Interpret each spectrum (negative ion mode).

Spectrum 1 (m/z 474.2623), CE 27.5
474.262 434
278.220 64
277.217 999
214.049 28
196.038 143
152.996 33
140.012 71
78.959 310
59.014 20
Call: Level 3: LPE 18:3 | C23H42NO7P | [M-H]-.
Fragment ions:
78.959 O3P-
140.012 C2H7NO4P-
196.038 C5H11NO5P-
474.262 C23H41NO7P- (precursor)

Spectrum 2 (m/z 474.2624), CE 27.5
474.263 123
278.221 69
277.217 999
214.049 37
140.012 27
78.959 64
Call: Fragments are those of a lysophosphatidylethanolamine. Mass fits LPE 18:3, C23H42NO7P, as [M-H]-. The chain is known only by its carbons and double bonds.
Fragment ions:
78.959 O3P-
474.263 C23H41NO7P- (precursor)

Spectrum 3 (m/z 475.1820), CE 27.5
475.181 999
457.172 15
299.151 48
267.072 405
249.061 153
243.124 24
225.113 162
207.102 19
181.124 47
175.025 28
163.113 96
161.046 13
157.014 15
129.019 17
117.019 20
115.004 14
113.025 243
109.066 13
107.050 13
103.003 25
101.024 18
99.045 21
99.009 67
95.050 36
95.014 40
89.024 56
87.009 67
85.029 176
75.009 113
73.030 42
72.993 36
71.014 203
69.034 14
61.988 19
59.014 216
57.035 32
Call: Composition C21H31O12-; not identified further. Estimated probability 1.00.
Fragment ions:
57.035 C3H5O-
59.014 C2H3O2-
71.014 C3H3O2-
72.993 C2HO3-
73.030 C3H5O2-
75.009 C2H3O3-
85.029 C4H5O2-
87.009 C3H3O3-
89.024 C3H5O3-
95.014 C5H3O2-
95.050 C6H7O-
99.009 C4H3O3-
99.045 C5H7O2-
101.024 C4H5O3-
103.003 C3H3O4-
113.025 C5H5O3-
117.019 C4H5O4-
129.019 C5H5O4-
163.113 C11H15O-
175.025 C6H7O6-
181.124 C11H17O2-
207.102 C12H15O3-
225.113 C12H17O4-
243.124 C12H19O5-
249.061 C9H13O8-
267.072 C9H15O9-
299.151 C15H23O6-
475.181 C21H31O12- (precursor)

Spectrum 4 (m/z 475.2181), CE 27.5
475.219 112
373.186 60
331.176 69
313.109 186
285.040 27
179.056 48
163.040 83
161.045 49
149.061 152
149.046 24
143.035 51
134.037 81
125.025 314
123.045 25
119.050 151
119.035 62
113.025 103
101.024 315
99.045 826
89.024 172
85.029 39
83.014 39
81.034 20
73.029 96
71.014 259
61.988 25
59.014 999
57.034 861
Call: Likely formula C22H36O11 ([M-H]-, ion C22H35O11-). Likely class: Saccharolipids. Estimated probability 0.98.
Fragment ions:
57.034 C3H5O-
59.014 C2H3O2-
71.014 C3H3O2-
73.029 C3H5O2-
89.024 C3H5O3-
99.045 C5H7O2-
101.024 C4H5O3-
113.025 C5H5O3-
119.035 C4H7O4-
119.050 C8H7O-
125.025 C6H5O3-
143.035 C6H7O4-
149.061 C9H9O2-
161.045 C6H9O5-
163.040 C9H7O3-
179.056 C6H11O6-
475.219 C22H35O11- (precursor)

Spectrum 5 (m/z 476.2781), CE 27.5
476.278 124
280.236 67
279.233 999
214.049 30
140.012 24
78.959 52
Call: Level 3: LPE 18:2 | C23H44NO7P | [M-H]-.
Fragment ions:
78.959 O3P-
476.278 C23H43NO7P- (precursor)

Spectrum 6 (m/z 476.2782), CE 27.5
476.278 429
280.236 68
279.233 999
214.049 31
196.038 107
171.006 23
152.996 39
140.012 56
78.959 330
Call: Lipid: LPE 18:2 (C23H44NO7P, [M-H]-).
Fragment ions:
78.959 O3P-
140.012 C2H7NO4P-
196.038 C5H11NO5P-
476.278 C23H43NO7P- (precursor)

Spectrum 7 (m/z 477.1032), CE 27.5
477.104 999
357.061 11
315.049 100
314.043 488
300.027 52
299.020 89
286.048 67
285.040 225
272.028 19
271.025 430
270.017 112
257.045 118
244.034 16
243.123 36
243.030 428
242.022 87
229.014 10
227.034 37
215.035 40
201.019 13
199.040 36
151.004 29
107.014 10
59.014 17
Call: Neutral formula C22H22O12 ([M-H]-); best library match Isorhamnetin-3-O-glucoside, SMILES COc1cc(-c2oc3cc(O)cc(O)c3c(=O)c2OC2OC(CO)C(O)C(O)C2O)ccc1O. Regioisomers cannot be ruled out by MS2. Compound class: Flavonoids. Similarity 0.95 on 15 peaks.
Fragment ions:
199.040 C12H7O3-
215.035 C12H7O4-
257.045 C14H9O5-
314.043 C16H10O7-•
477.104 C22H21O12- (precursor)

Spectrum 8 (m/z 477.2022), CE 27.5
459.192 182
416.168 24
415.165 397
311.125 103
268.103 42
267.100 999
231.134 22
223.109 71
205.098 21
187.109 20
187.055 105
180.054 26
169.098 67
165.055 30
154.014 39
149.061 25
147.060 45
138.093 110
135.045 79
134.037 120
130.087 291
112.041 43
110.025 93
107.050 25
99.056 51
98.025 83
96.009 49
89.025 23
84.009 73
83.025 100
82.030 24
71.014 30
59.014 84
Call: Likely formula C19H34N4O8S ([M-H]-, ion C19H33N4O8S-). Estimated probability 0.99.
Fragment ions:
59.014 C2H3O2-
83.025 C3H3N2O-
84.009 C3H2NO2-
96.009 C4H2NO2-
98.025 C4H4NO2-
99.056 C4H7N2O-
110.025 C5H4NO2-
112.041 C5H6NO2-
130.087 C6H12NO2-
134.037 C8H6O2-•
135.045 C8H7O2-
138.093 C8H12NO-
147.060 C5H11N2OS-
169.098 C8H13N2O2-
187.055 C7H11N2O2S-
223.109 C11H15N2O3-
267.100 C12H15N2O5-
311.125 C14H19N2O6-

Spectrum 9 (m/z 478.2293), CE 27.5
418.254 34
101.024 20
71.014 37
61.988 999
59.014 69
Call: The ion is best explained as C21H36NO11-.
Fragment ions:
59.014 C2H3O2-

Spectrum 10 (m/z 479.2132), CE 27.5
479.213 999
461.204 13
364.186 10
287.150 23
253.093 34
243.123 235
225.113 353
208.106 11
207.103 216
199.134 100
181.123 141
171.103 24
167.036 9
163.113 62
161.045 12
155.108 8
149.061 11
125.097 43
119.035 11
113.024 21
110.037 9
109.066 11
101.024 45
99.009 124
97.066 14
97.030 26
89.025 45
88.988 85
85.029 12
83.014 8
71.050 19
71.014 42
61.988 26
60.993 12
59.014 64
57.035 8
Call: Likely formula C21H36O12 ([M-H]-, ion C21H35O12-). Estimated probability 0.99.
Fragment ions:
59.014 C2H3O2-
71.014 C3H3O2-
71.050 C4H7O-
88.988 C2HO4-
89.025 C3H5O3-
97.030 C5H5O2-
99.009 C4H3O3-
101.024 C4H5O3-
113.024 C5H5O3-
125.097 C8H13O-
163.113 C11H15O-
171.103 C9H15O3-
181.123 C11H17O2-
199.134 C11H19O3-
207.103 C12H15O3-
225.113 C12H17O4-
253.093 C9H17O8-
287.150 C14H23O6-
479.213 C21H35O12- (precursor)

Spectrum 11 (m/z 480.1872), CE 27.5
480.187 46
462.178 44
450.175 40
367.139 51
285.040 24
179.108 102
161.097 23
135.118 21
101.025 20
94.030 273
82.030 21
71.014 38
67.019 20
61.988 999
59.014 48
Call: Composition C23H30NO10-; not identified further. Estimated probability 0.94.
Fragment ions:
59.014 C2H3O2-
94.030 C5H4NO-
179.108 C11H15O2-
462.178 C23H28NO9-
480.187 C23H30NO10- (precursor)

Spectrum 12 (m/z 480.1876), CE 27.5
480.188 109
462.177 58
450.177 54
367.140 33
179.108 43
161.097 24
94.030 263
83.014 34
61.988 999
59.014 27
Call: Composition C23H30NO10-; not identified further. Estimated probability 0.94.
Fragment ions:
94.030 C5H4NO-
179.108 C11H15O2-
462.177 C23H28NO9-
480.188 C23H30NO10- (precursor)

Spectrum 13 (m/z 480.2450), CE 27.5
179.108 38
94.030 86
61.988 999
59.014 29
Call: Formula only (level 4): ion C21H38NO11-; adduct uncertain.
Fragment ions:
94.030 C5H4NO-

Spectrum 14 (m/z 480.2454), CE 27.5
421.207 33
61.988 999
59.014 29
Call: Formula only (level 4): ion C21H38NO11-; adduct uncertain.

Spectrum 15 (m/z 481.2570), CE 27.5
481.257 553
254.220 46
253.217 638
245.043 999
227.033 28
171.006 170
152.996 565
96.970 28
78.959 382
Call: [M-H]- of LPG 16:1, C22H43O9P (rule-based lipid annotation). The chain is known only by its carbons and double bonds.
Fragment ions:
78.959 O3P-
152.996 C3H6O5P-
171.006 C3H8O6P-
245.043 C6H14O8P-
253.217 C16H29O2-
481.257 C22H42O9P- (precursor)

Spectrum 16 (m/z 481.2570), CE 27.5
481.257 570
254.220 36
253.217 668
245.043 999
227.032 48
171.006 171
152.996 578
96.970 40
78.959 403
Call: LPG 16:1, C22H43O9P, [M-H]-; lysophosphatidylglycerol by its class-specific fragments. The chain is known only by its carbons and double bonds.
Fragment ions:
78.959 O3P-
96.970 H2O4P-
152.996 C3H6O5P-
171.006 C3H8O6P-
253.217 C16H29O2-
481.257 C22H42O9P- (precursor)

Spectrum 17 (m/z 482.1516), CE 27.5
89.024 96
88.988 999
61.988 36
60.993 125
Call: Precursor ion composition C18H28NO14-; no structure assigned.
Fragment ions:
60.993 CHO3-
88.988 C2HO4-
89.024 C3H5O3-

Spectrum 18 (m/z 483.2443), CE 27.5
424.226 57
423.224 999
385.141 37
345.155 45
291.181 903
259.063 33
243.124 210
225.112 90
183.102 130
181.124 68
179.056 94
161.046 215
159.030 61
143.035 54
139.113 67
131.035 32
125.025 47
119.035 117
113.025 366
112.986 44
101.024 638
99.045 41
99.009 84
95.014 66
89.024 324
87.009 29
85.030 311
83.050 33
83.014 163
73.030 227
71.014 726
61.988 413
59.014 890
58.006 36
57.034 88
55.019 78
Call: Level 3: related to the [M+HCOO]- ion of 2-octoxy-6-[[(2S,3R,4S,5R)-3,4,5-trihydroxyoxan-2-yl]oxymethyl]oxane-3,4,5-triol, CCCCCCCCOC1OC(COC2OCC(O)C(O)C2O)C(O)C(O)C1O, with +CH2 (+14.0157 Da). That gives C20H38O10 ([M+HCOO]-). Most simply one more CH2 (methylated form or homolog), position undetermined. The formula is firmer than the structure. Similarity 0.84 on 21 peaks.
Fragment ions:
55.019 C3H3O-
57.034 C3H5O-
59.014 C2H3O2-
71.014 C3H3O2-
73.030 C3H5O2-
83.014 C4H3O2-
83.050 C5H7O-
85.030 C4H5O2-
87.009 C3H3O3-
89.024 C3H5O3-
95.014 C5H3O2-
99.009 C4H3O3-
99.045 C5H7O2-
101.024 C4H5O3-
113.025 C5H5O3-
125.025 C6H5O3-
131.035 C5H7O4-
143.035 C6H7O4-
159.030 C6H7O5-
161.046 C6H9O5-
291.181 C14H27O6-
423.224 C19H35O10-

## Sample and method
Study organism: Sedum alfredii
MS platform: Q Exactive
Dataset: Reference metabolome of Sedum alfredii, several tissues, redundant spectra removed
